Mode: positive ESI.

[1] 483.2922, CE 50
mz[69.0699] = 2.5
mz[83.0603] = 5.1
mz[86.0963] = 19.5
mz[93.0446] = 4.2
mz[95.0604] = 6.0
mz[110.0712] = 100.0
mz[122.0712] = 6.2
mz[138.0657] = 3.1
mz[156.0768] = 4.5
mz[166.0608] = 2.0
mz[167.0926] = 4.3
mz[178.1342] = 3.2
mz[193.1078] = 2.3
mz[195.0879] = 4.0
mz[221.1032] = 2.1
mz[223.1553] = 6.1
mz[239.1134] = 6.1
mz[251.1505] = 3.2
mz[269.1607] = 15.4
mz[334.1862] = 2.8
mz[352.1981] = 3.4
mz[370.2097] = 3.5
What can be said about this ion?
Likely formula C22H38N6O6 ([M+H]+, ion C22H39N6O6+). Likely class: Polypeptides. RT = 473 s.
Peak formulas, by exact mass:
83.0603 C4H7N2+
86.0963 C5H12N+
93.0446 C5H5N2+
95.0604 C5H7N2+
110.0712 C5H8N3+
122.0712 C6H8N3+
156.0768 C6H10N3O2+
167.0926 C7H11N4O+
195.0879 C8H11N4O2+
223.1553 C11H19N4O+
239.1134 C10H15N4O3+
269.1607 C12H21N4O3+

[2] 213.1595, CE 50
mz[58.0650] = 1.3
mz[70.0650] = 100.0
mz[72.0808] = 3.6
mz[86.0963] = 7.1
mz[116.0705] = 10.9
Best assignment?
Composition C11H21N2O2+; not identified further. RT = 475 s.
Peak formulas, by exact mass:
70.0650 C4H8N+
86.0963 C5H12N+
116.0705 C5H10NO2+ loss of C6H11N

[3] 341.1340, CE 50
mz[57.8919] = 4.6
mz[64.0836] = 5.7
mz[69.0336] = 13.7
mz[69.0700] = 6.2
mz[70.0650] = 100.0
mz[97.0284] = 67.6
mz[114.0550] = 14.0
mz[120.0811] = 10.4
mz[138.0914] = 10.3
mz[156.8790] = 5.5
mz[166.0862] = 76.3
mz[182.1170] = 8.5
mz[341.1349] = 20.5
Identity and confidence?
Likely formula C15H20N2O7 ([M+H]+, ion C15H21N2O7+). Likely class: Carboxylic acids and derivatives. RT = 483 s.
Peak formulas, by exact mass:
69.0336 C4H5O+
69.0700 C5H9+
70.0650 C4H8N+
97.0284 C5H5O2+
114.0550 C5H8NO2+
120.0811 C8H10N+
138.0914 C8H12NO+
166.0862 C9H12NO2+
182.1170 C10H16NO2+
341.1349 precursor

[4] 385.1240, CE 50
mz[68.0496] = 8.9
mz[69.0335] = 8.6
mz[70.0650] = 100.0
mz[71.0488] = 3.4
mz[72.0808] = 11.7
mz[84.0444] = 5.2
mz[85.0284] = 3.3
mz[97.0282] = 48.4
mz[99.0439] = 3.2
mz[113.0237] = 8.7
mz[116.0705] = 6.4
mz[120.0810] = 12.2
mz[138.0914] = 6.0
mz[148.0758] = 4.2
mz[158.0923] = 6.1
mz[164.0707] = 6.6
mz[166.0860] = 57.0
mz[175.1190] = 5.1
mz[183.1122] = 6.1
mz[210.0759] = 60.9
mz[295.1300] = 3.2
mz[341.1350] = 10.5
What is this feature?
Formula C16H20N2O9 ([M+H]+), rings plus double bonds: 8. No structure assigned. RT = 482 s.
Peak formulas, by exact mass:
68.0496 C4H6N+
69.0335 C4H5O+
70.0650 C4H8N+
72.0808 C4H10N+
84.0444 C4H6NO+
97.0282 C5H5O2+
113.0237 C5H5O3+
116.0705 C5H10NO2+
120.0810 C8H10N+
138.0914 C8H12NO+
148.0758 C9H10NO+
164.0707 C9H10NO2+
166.0860 C9H12NO2+
183.1122 C9H15N2O2+
210.0759 C10H12NO4+
341.1350 C15H21N2O7+ loss of CO2

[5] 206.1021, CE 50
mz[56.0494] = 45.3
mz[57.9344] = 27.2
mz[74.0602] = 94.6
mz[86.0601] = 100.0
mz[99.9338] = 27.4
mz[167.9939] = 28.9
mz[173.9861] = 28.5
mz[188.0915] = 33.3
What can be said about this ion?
Composition C8H16NO5+; not identified further. RT = 479 s.
Peak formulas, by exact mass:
56.0494 C3H6N+
74.0602 C3H8NO+
86.0601 C4H8NO+
188.0915 C8H14NO4+ loss of H2O

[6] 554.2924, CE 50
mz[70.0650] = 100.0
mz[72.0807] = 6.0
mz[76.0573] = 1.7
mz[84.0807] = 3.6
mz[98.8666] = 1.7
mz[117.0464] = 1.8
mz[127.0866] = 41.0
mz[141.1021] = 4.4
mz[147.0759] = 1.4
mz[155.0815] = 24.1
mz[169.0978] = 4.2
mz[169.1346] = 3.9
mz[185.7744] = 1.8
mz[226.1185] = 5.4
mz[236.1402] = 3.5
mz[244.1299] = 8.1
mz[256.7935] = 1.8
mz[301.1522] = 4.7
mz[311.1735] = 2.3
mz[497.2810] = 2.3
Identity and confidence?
Likely formula C24H39N7O8 ([M+H]+, ion C24H40N7O8+). Likely class: Polypeptides. RT = 469 s.
Chance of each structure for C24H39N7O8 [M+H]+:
CC(NC(=O)C1CCCN1C(=O)CNC(=O)C(NC(=O)C1CCCN1C(=O)CN)C(C)C)C(=O)NCC(=O)O (in silico), p=13%
something else, p=87%
Peak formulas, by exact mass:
70.0650 C4H8N+
72.0807 C4H10N+
127.0866 C6H11N2O+
141.1021 C7H13N2O+
155.0815 C7H11N2O2+
169.0978 C8H13N2O2+
226.1185 C10H16N3O3+

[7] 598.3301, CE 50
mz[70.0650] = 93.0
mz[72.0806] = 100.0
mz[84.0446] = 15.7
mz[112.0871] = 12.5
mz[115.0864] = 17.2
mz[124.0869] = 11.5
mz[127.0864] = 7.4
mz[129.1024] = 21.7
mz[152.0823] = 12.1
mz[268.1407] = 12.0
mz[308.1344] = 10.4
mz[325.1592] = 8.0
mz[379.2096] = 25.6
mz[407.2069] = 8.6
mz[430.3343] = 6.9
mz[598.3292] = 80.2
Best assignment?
Likely formula C25H43N9O8 ([M+H]+, ion C25H44N9O8+). RT = 475 s.
Chance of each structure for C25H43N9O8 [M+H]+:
CC(C)C(NC(=O)CNC(=O)C(CCCNC(=N)N)NC(=O)C1CCC(=O)N1)C(=O)NC(C(=O)NCC(=O)O)C(C)C (in silico), p=22%
something else, p=78%
Peak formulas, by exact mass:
70.0650 C4H8N+
72.0806 C4H10N+
84.0446 C4H6NO+
112.0871 C5H10N3+
115.0864 C5H11N2O+
124.0869 C6H10N3+
127.0864 C6H11N2O+
129.1024 C6H13N2O+
152.0823 C7H10N3O+
268.1407 C11H18N5O3+
598.3292 precursor

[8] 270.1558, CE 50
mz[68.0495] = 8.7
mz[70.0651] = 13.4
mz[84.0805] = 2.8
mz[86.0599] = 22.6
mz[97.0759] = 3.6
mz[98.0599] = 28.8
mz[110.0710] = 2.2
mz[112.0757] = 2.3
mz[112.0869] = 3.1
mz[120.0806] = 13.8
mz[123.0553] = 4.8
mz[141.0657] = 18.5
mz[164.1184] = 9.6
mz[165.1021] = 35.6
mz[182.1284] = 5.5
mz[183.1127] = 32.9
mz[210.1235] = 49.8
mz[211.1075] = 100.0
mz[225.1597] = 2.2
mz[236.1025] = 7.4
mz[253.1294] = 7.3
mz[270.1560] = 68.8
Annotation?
Likely formula C11H19N5O3 ([M+H]+, ion C11H20N5O3+). RT = 475 s.
Chance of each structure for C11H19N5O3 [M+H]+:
N=C(N)NCCCC1NC(=O)C2CC(O)CN2C1=O (in silico), p=20%
something else, p=80%
Peak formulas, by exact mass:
68.0495 C4H6N+
70.0651 C4H8N+
86.0599 C4H8NO+
98.0599 C5H8NO+
120.0806 C8H10N+
123.0553 C6H7N2O+
141.0657 C6H9N2O2+
164.1184 C9H14N3+
165.1021 C9H13N2O+
182.1284 C9H16N3O+ loss of C2H4N2O2
183.1127 C9H15N2O2+ loss of C2H5N3O
210.1235 C10H16N3O2+ loss of CH4N2O
211.1075 C10H15N2O3+ loss of CH5N3
253.1294 C11H17N4O3+ loss of NH3
270.1560 precursor

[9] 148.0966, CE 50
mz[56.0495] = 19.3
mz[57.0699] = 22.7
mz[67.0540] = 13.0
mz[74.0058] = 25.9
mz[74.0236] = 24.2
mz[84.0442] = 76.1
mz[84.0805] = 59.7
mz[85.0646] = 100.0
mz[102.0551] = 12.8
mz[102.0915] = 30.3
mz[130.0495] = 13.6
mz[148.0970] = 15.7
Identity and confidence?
Composition C6H14NO3+; not identified further. RT = 475 s.
Peak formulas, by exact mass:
56.0495 C3H6N+ loss of C3H8O3
57.0699 C4H9+ loss of C2H5NO3
67.0540 C5H7+ loss of CH7NO3
74.0236 C2H4NO2+ loss of C4H10O
84.0442 C4H6NO+ loss of C2H8O2
84.0805 C5H10N+ loss of CH2O2 + H2O
85.0646 C5H9O+ loss of CH5NO2
102.0551 C4H8NO2+ loss of C2H6O
102.0915 C5H12NO+ loss of CH2O2
148.0970 precursor

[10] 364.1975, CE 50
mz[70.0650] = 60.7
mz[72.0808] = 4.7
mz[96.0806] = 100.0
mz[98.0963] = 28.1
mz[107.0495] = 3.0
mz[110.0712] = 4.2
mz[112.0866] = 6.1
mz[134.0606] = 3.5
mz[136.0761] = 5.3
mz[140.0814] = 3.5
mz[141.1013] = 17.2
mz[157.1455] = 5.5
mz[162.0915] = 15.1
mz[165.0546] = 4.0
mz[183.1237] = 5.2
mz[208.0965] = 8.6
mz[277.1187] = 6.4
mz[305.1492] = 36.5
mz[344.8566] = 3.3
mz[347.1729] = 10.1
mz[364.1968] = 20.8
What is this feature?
Likely formula C17H25N5O4 ([M+H]+, ion C17H26N5O4+). RT = 470 s.
Peak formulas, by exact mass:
70.0650 C4H8N+
72.0808 C4H10N+
96.0806 C6H10N+
98.0963 C6H12N+
110.0712 C5H8N3+
112.0866 C5H10N3+
136.0761 C8H10NO+
141.1013 C7H13N2O+
157.1455 C7H17N4+
162.0915 C10H12NO+
165.0546 C9H9O3+
183.1237 C8H15N4O+
208.0965 C11H14NO3+
277.1187 C14H17N2O4+ loss of C3H9N3
305.1492 C16H21N2O4+ loss of CH5N3
364.1968 precursor

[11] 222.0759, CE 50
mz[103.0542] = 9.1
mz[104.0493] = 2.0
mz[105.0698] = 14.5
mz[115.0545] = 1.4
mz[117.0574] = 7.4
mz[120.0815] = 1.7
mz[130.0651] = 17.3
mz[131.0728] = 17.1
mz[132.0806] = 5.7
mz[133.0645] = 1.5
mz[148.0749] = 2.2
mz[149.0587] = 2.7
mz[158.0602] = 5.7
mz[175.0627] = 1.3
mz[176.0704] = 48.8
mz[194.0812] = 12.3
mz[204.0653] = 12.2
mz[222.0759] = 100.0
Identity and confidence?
Likely formula C11H11NO4 ([M+H]+, ion C11H12NO4+). RT = 472 s.
Peak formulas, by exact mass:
103.0542 C8H7+
104.0493 C7H6N+
105.0698 C8H9+
117.0574 C8H7N+•
130.0651 C9H8N+ loss of C2H4O4
131.0728 C9H9N+•
132.0806 C9H10N+ loss of C2H2O4
148.0749 C9H10NO+ loss of C2H2O3
149.0587 C9H9O2+ loss of C2H3NO2
158.0602 C10H8NO+ loss of CH2O2 + H2O
176.0704 C10H10NO2+ loss of CH2O2
194.0812 C10H12NO3+ loss of CO
204.0653 C11H10NO3+ loss of H2O
222.0759 precursor

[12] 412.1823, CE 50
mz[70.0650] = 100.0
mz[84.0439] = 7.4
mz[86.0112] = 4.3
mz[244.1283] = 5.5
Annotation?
Likely formula C17H25N5O7 ([M+H]+, ion C17H26N5O7+). RT = 476 s.
Chance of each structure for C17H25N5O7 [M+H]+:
CC(NC(=O)C1CCCN1C(=O)CNC(=O)C1CCC(=O)N1)C(=O)NCC(=O)O (in silico), p=22%
something else, p=78%
Peak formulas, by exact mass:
70.0650 C4H8N+
84.0439 C4H6NO+
244.1283 C10H18N3O4+

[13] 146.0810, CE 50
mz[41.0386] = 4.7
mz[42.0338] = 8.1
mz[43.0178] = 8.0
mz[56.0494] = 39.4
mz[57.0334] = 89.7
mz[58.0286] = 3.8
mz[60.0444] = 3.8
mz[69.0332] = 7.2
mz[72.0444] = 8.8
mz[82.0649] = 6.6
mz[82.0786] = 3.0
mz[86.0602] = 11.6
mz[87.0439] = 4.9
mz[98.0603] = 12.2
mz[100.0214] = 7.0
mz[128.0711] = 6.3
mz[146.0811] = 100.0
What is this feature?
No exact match. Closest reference: N,N-Bis(2-hydroxyethyl)formamide, O=CN(CCO)CCO ([M+H]+ 134.0812), shifted by +12.0000 (+C). (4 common, 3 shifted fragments) Ion C6H12NO3+, neutral C6H11NO3. The link is tentative. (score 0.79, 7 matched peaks). RT = 485 s.
Peak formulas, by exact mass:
41.0386 C3H5+
42.0338 C2H4N+
43.0178 C2H3O+
56.0494 C3H6N+ loss of C3H6O3
57.0334 C3H5O+ loss of C3H7NO2
72.0444 C3H6NO+ loss of C3H6O2
82.0649 C5H8N+ loss of CH2O2 + H2O
146.0811 precursor

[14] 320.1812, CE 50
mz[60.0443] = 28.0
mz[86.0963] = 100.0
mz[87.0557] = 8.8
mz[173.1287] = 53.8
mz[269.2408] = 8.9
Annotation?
Likely formula C13H25N3O6 ([M+H]+, ion C13H26N3O6+). RT = 476 s.
Chance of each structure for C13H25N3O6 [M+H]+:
Ser-Leu-Thr, CC(C)CC(NC(=O)C(N)CO)C(=O)NC(C(=O)O)C(C)O, p=13%
Ser-Ile-Thr, CCC(C)C(NC(=O)C(N)CO)C(=O)NC(C(=O)O)C(C)O, p=9%
something else, p=78%
Peak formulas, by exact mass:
60.0443 C2H6NO+
86.0963 C5H12N+
87.0557 C3H7N2O+
173.1287 C8H17N2O2+

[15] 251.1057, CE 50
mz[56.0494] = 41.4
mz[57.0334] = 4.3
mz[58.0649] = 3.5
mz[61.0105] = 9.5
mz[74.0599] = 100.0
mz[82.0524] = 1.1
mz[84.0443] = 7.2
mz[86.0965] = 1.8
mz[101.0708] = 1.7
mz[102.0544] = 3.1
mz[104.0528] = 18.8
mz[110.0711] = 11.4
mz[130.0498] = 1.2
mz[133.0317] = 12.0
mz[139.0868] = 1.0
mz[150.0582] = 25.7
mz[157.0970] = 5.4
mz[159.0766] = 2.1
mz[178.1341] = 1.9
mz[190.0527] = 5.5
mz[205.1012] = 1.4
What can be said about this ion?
Level 3: C9H18N2O4S | [M+H]+ | Thr-Met or isomer | CSCCC(NC(=O)C(N)C(C)O)C(=O)O. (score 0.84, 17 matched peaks). RT = 475 s.
Peak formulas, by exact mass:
56.0494 C3H6N+
57.0334 C3H5O+
58.0649 C3H8N+
61.0105 C2H5S+
74.0599 C3H8NO+
84.0443 C4H6NO+
86.0965 C5H12N+
101.0708 C4H9N2O+
102.0544 C4H8NO2+
104.0528 C4H10NS+
130.0498 C5H8NO3+
133.0317 C5H9O2S+
139.0868 C7H11N2O+
150.0582 C5H12NO2S+
157.0970 C7H13N2O2+ loss of C2H6O2S
159.0766 C6H11N2O3+ loss of C3H8OS
190.0527 C7H12NO3S+ loss of C2H7NO
205.1012 C8H17N2O2S+ loss of CH2O2

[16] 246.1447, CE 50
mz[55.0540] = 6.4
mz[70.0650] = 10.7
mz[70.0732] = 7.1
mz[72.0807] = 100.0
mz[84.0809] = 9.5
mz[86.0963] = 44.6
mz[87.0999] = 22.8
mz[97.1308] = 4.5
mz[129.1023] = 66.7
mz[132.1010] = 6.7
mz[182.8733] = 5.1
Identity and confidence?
Likely formula C10H19N3O4 ([M+H]+, ion C10H20N3O4+). RT = 469 s.
Peak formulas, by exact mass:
55.0540 C4H7+
70.0650 C4H8N+
72.0807 C4H10N+
84.0809 C5H10N+
86.0963 C5H12N+
129.1023 C6H13N2O+
132.1010 C6H14NO2+

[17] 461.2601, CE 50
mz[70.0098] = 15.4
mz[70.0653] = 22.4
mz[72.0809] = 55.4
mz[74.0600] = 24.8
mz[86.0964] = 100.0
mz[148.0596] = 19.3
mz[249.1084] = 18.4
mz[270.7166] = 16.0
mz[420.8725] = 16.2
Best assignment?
Likely formula C20H36N4O8 ([M+H]+, ion C20H37N4O8+). Likely class: Polypeptides. RT = 477 s.
Peak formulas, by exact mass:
70.0653 C4H8N+
72.0809 C4H10N+
74.0600 C3H8NO+
86.0964 C5H12N+
148.0596 C5H10NO4+
249.1084 C9H17N2O6+

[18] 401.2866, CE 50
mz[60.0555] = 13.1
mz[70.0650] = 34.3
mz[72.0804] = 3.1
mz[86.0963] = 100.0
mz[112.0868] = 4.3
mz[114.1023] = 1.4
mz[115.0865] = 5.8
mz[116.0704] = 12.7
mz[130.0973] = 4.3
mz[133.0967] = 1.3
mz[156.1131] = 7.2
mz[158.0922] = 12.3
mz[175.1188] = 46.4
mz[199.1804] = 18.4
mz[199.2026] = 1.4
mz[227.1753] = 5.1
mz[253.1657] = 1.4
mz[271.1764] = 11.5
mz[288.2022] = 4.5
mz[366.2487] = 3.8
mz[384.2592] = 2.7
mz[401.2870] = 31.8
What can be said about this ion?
[M+H]+ of C18H36N6O4: isoleucylleucylarginine, CCC(C)C(N)C(=O)NC(CC(C)C)C(=O)NC(CCCN=C(N)N)C(=O)O, or an isomer much like it. RT = 472 s.
Chance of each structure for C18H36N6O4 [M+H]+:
leucylleucylarginine, CC(C)CC(N)C(=O)NC(CC(C)C)C(=O)NC(CCCN=C(N)N)C(=O)O, p=30%
isoleucylleucylarginine, CCC(C)C(N)C(=O)NC(CC(C)C)C(=O)NC(CCCN=C(N)N)C(=O)O, p=4%
leucylisoleucylarginine, CCC(C)C(NC(=O)C(N)CC(C)C)C(=O)NC(CCCN=C(N)N)C(=O)O, p=3%
something else, p=63%
Peak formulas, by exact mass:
70.0650 C4H8N+
86.0963 C5H12N+
112.0868 C5H10N3+
115.0865 C5H11N2O+
116.0704 C5H10NO2+
130.0973 C5H12N3O+
156.1131 C7H14N3O+
158.0922 C6H12N3O2+
175.1188 C6H15N4O2+
199.1804 C11H23N2O+
227.1753 C12H23N2O2+
271.1764 C12H23N4O3+
288.2022 C12H26N5O3+
401.2870 precursor

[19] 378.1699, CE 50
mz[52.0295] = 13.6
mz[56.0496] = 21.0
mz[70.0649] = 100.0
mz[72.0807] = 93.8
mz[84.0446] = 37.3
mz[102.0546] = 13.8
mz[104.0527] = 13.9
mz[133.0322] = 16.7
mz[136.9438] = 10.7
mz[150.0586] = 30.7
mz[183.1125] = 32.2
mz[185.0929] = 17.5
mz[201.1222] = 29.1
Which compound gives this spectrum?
Likely formula C15H27N3O6S ([M+H]+, ion C15H28N3O6S+). RT = 479 s.
Chance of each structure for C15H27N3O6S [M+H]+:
Glu-Val-Met, CSCCC(NC(=O)C(NC(=O)C(N)CCC(=O)O)C(C)C)C(=O)O, p=54%
something else, p=46%
Peak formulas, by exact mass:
56.0496 C3H6N+
70.0649 C4H8N+
72.0807 C4H10N+
84.0446 C4H6NO+
102.0546 C4H8NO2+
104.0527 C4H10NS+
133.0322 C5H9O2S+
150.0586 C5H12NO2S+
183.1125 C9H15N2O2+
185.0929 C8H13N2O3+
201.1222 C9H17N2O3+

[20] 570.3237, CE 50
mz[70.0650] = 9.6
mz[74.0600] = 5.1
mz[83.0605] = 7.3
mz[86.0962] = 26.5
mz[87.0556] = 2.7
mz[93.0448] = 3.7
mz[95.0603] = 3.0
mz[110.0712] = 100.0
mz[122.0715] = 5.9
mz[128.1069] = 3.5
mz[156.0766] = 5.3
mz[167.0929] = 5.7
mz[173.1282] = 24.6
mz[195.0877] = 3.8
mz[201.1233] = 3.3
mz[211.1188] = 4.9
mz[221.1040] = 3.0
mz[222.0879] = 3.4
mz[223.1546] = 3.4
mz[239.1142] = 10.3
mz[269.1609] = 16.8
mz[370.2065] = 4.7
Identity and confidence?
Likely formula C25H43N7O8 ([M+H]+, ion C25H44N7O8+). RT = 473 s.
Peak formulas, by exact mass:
70.0650 C4H8N+
74.0600 C3H8NO+
83.0605 C4H7N2+
86.0962 C5H12N+
110.0712 C5H8N3+
122.0715 C6H8N3+
156.0766 C6H10N3O2+
167.0929 C7H11N4O+
173.1282 C8H17N2O2+
211.1188 C9H15N4O2+
239.1142 C10H15N4O3+
269.1609 C12H21N4O3+

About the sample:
Source: Escherichia coli
Acquired on: Thermo Orbitrap Exploris 240
Material: culture supernatant
Time: 4 h
Dose: 4x MIC
Strain: clinical isolate
Project: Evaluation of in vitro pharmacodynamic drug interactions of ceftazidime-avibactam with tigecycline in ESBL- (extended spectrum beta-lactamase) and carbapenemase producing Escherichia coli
